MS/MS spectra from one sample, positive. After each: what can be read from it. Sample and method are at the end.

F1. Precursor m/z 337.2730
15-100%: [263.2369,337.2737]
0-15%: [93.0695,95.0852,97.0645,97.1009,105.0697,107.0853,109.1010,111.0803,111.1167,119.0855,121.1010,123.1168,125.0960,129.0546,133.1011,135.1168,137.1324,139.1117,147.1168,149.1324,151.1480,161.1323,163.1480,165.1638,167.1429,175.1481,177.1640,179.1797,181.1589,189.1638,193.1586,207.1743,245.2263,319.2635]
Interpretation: Composition C21H37O3+; not identified further. Confidence 1.00. RT 511 s.
Fragment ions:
337.2737: C21H37O3+ precursor
263.2369: C18H31O+ (loss of C3H6O2)
245.2263: C18H29+ (loss of C3H8O3)
207.1743: C14H23O+
189.1638: C14H21+
177.1640: C13H21+
175.1481: C13H19+
165.1638: C12H21+
163.1480: C12H19+
161.1323: C12H17+
151.1480: C11H19+
149.1324: C11H17+
147.1168: C11H15+
139.1117: C9H15O+
137.1324: C10H17+
135.1168: C10H15+
133.1011: C10H13+
129.0546: C6H9O3+
125.0960: C8H13O+
123.1168: C9H15+
121.1010: C9H13+
119.0855: C9H11+
111.1167: C8H15+
111.0803: C7H11O+
109.1010: C8H13+
107.0853: C8H11+
105.0697: C8H9+
97.1009: C7H13+
95.0852: C7H11+
93.0695: C7H9+

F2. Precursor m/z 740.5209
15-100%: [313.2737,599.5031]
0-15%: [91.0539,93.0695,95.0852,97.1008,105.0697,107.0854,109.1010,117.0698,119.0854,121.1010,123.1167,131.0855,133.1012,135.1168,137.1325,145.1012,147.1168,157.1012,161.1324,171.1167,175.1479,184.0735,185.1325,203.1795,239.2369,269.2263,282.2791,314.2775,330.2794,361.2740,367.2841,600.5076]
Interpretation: Composition C41H75NO8P+; not identified further. Confidence 1.00. RT 1139 s.
Fragment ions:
599.5031: C39H67O4+
367.2841: C22H39O4+
330.2794: C22H36NO+
313.2737: C19H37O3+
269.2263: C20H29+
239.2369: C16H31O+
203.1795: C15H23+
184.0735: C5H15NO4P+
133.1012: C10H13+
131.0855: C10H11+
123.1167: C9H15+
121.1010: C9H13+
119.0854: C9H11+
109.1010: C8H13+
105.0697: C8H9+
95.0852: C7H11+
93.0695: C7H9+
91.0539: C7H7+

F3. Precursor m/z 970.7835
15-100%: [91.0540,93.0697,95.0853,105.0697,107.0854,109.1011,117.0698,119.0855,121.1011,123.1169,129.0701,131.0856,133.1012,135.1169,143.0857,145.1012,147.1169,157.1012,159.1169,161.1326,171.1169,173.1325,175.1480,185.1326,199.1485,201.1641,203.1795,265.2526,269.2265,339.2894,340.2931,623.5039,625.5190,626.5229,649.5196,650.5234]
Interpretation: Level 3: TG 60:11 | C63H100O6 | [M+NH4]+. RT 1599 s.
Fragment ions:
649.5196: C43H69O4+
625.5190: C41H69O4+
623.5039: C41H67O4+
339.2894: C21H39O3+
269.2265: C20H29+
265.2526: C18H33O+
203.1795: C15H23+
201.1641: C15H21+
199.1485: C15H19+
185.1326: C14H17+
175.1480: C13H19+
173.1325: C13H17+
171.1169: C13H15+
161.1326: C12H17+
159.1169: C12H15+
157.1012: C12H13+
147.1169: C11H15+
145.1012: C11H13+
143.0857: C11H11+
135.1169: C10H15+
133.1012: C10H13+
131.0856: C10H11+
129.0701: C10H9+
123.1169: C9H15+
121.1011: C9H13+
119.0855: C9H11+
117.0698: C9H9+
109.1011: C8H13+
107.0854: C8H11+
105.0697: C8H9+
95.0853: C7H11+
93.0697: C7H9+
91.0540: C7H7+

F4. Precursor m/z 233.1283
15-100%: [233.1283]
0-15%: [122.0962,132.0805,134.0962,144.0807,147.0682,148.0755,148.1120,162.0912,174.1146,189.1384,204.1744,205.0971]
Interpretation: Ion C13H17N2O2+; neutral C13H16N2O2, RDBE 7; structure open. RT 206 s.
Fragment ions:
233.1283: C13H17N2O2+ precursor
205.0971: C11H13N2O2+ (loss of C2H4)
189.1384: C12H17N2+ (loss of CO2)
162.0912: C10H12NO+ (loss of C3H5NO)
148.1120: C10H14N+ (loss of C3H3NO2)
148.0755: C9H10NO+ (loss of C4H7NO)
144.0807: C10H10N+ (loss of C3H7NO2)
134.0962: C9H12N+ (loss of C4H5NO2)
132.0805: C9H10N+
122.0962: C8H12N+

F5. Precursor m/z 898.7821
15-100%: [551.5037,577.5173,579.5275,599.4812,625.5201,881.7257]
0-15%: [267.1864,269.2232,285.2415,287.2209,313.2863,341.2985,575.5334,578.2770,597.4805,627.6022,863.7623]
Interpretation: triacylglycerol; TG 54:5; C57H100O6; [M+NH4]+. RT 1654 s.
Fragment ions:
625.5201: C41H69O4+
577.5173: C37H69O4+
551.5037: C35H67O4+
287.2209: C16H31O4+
285.2415: C17H33O3+

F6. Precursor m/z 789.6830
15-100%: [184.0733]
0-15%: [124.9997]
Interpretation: Lipid SM 40:0;O2 (C45H93N2O6P, [M+H]+); chains and positions are not fixed. Confidence 0.90. RT 1406 s.
Fragment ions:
184.0733: C5H15NO4P+
124.9997: C2H6O4P+

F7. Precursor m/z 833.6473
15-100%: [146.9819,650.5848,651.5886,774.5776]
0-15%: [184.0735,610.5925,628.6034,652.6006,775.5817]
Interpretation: Lipid SM 42:3;O2 (C47H91N2O6P, [M+Na]+); chains and positions are not fixed. Confidence 0.95. RT 1320 s.
Fragment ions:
774.5776: C44H82NNaO6P+ (loss of C3H9N)
146.9819: C2H5NaO4P+

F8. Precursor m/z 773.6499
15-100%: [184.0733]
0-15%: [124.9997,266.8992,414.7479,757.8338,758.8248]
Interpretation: Lipid: SM 39:1;O2 (C44H89N2O6P, [M+H]+). RT 1360 s.
Fragment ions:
184.0733: C5H15NO4P+
124.9997: C2H6O4P+

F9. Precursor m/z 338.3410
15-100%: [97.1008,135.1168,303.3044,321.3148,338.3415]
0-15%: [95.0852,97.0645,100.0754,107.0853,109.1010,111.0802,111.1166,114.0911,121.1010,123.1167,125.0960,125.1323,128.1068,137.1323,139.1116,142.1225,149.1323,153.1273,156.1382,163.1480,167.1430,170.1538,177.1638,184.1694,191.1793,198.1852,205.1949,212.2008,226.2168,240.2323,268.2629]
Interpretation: Ion C22H44NO+, likely [M+H]+ of C22H43NO; structure open. Likely class: Fatty Acyls. Confidence 0.97. RT 834 s.
Fragment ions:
338.3415: C22H44NO+ precursor
321.3148: C22H41O+ (loss of NH3)
303.3044: C22H39+ (loss of H2O + NH3)
268.2629: C17H34NO+ (loss of C5H10)
240.2323: C15H30NO+ (loss of C7H14)
226.2168: C14H28NO+
212.2008: C13H26NO+
198.1852: C12H24NO+
184.1694: C11H22NO+
177.1638: C13H21+
170.1538: C10H20NO+
167.1430: C11H19O+
163.1480: C12H19+
156.1382: C9H18NO+
153.1273: C10H17O+
149.1323: C11H17+
142.1225: C8H16NO+
139.1116: C9H15O+
137.1323: C10H17+
135.1168: C10H15+
128.1068: C7H14NO+
125.1323: C9H17+
125.0960: C8H13O+
123.1167: C9H15+
121.1010: C9H13+
114.0911: C6H12NO+
111.1166: C8H15+
111.0802: C7H11O+
109.1010: C8H13+
107.0853: C8H11+
100.0754: C5H10NO+
97.1008: C7H13+
97.0645: C6H9O+
95.0852: C7H11+

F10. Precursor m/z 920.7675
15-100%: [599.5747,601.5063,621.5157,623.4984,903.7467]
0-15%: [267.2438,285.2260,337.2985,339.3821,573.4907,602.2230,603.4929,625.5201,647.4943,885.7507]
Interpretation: Composition C59H102NO6+; not identified further. Likely class: Glycerolipids. Confidence 1.00. RT 1596 s.
Fragment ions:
625.5201: C41H69O4+
601.5063: C38H67NO4+•
599.5747: C41H75O2+

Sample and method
Organism: Homo sapiens
Preparation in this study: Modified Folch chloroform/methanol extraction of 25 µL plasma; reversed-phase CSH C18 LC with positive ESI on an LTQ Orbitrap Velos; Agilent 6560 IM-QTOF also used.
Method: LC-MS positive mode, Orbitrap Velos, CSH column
Extract: modified Folch chloroform/methanol
Material: plasma
Dataset: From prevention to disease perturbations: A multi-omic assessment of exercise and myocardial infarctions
